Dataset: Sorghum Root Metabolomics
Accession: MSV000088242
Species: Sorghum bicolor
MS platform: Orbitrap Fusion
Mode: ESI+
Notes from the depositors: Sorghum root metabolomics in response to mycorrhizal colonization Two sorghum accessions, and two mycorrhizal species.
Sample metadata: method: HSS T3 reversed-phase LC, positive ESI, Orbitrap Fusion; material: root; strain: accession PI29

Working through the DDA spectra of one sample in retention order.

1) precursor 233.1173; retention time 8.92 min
strong (>30%): 145.101 [C11H13+ loss of C3H4O3] 187.111 [C13H15O+ loss of CH2O2]
medium (5-30%): 105.069 [C8H9+ loss of C6H8O3] 117.069 [C9H9+ loss of C5H8O3] 119.085 [C9H11+ loss of C5H6O3] 129.069 [C10H9+ loss of C4H8O3] 131.085 [C10H11+ loss of C4H6O3] 141.070 [C11H9+ loss of C3H8O3] 142.078 144.093 145.064 [C10H9O+ loss of C4H8O2] 154.077 157.100 [C12H13+ loss of C2H4O3] 159.080 [C11H11O+ loss of C3H6O2] 159.116 [C12H15+ loss of C2H2O3] 163.111 169.101 [C13H13+ loss of CH2O2 + H2O] 172.088
weak (<5%): 91.054 [C7H7+ loss of C7H10O3]
Interpretation: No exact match. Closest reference: Arglabin, C=C1C(=O)OC2C1CCC1(C)OC13CC=C(C)C23 ([M+H]+ 247.1329), shifted by -14.0157 (-CH2). 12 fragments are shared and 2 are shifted. So [M+H]+ of C14H16O3. The scaffold is a hypothesis.

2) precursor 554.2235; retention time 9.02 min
strong (>30%): 233.081 [C13H13O4+]
medium (5-30%): 149.060 [C9H9O2+] 153.091 [C9H13O2+] 174.066 177.054 [C10H9O3+] 181.086 [C10H13O3+] 189.090 [C12H13O2+] 209.081 [C11H13O4+] 215.070 [C13H11O3+] 223.060 [C11H11O5+]
weak (<5%): 218.937 300.148
Interpretation: C26H36NO12+; most likely C26H32O12 as [M+NH4]+. No structure assigned. Likely class: Lignan glycosides.

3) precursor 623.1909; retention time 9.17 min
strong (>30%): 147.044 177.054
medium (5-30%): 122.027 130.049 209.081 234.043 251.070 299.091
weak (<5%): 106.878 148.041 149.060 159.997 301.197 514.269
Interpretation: Unknown.

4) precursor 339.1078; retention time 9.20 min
strong (>30%): 91.054 [C7H7+]
medium (5-30%): 81.033 [C5H5O+] 97.044 109.028 [C6H5O2+] 127.039 [C6H7O3+] 145.028 [C9H5O2+ loss of C7H14O6] 175.039 [C10H7O3+ loss of C6H12O5] 177.054 [C10H9O3+ loss of C6H10O5]
weak (<5%): 97.028 [C5H5O2+] 216.843
Interpretation: Ion formula C16H19O8+; adduct and structure open.

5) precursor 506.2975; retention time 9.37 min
strong (>30%): 136.061 [C5H6N5+]
medium (5-30%): 135.117 [C10H15+] 153.127 [C10H17O+] 161.132 [C12H17+] 205.123 [C13H17O2+] 268.104 [C10H14N5O4+]
weak (<5%): 93.070 [C7H9+] 111.902 158.127 [C7H16N3O+]
Interpretation: Ion formula C25H40N5O6+; adduct and structure open.

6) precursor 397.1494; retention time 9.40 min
strong (>30%): 91.054 [C7H7+] 127.038 [C6H7O3+]
medium (5-30%): 81.033 [C5H5O+] 85.028 [C4H5O2+] 99.044 [C5H7O2+] 103.038 [C4H7O3+] 109.028 [C6H5O2+]
Interpretation: Ion formula C19H25O9+; adduct and structure open.
Ranked candidates: 0.30 CC(O)(CC(=O)O)CC(=O)OCC1OC(OCc2ccccc2)C(O)C(O)C1O as [M+H-H2O]+ | 0.12 CC(=O)OCC1OC(OCc2ccccc2)C(O)C(OC(C)=O)C1OC(C)=O as [M+H]+ | 0.58 not listed

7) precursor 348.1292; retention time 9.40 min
strong (>30%): 84.044 [C4H6NO+] 103.038 [C4H7O3+] 126.054 [C6H8NO2+] 127.038 [C6H7O3+]
medium (5-30%): 85.028 [C4H5O2+] 99.044 [C5H7O2+] 109.028 [C6H5O2+] 144.064 [C6H10NO3+] 145.049 [C6H9O4+] 168.065 [C8H10NO3+ loss of C6H12O6] 169.049 [C8H9O4+ loss of C6H13NO5] 186.076 [C8H12NO4+ loss of C6H10O5] 204.086 [C8H14NO5+ loss of C6H8O4]
Interpretation: Ion formula C14H22NO9+; adduct and structure open. Likely class: Organooxygen compounds.

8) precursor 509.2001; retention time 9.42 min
strong (>30%): 329.135 [C17H22NaO5+ loss of C6H12O6] 347.146 [C17H24NaO6+ loss of C6H10O5]
medium (5-30%): 274.117 [C14H19NaO4+•] 285.145 [C16H22NaO3+] 436.170 [C20H29NaO9+•] 509.201 [C23H34NaO11+ precursor]
Interpretation: C23H34NaO11+; most likely C23H34O11 as [M+Na]+. No structure assigned.
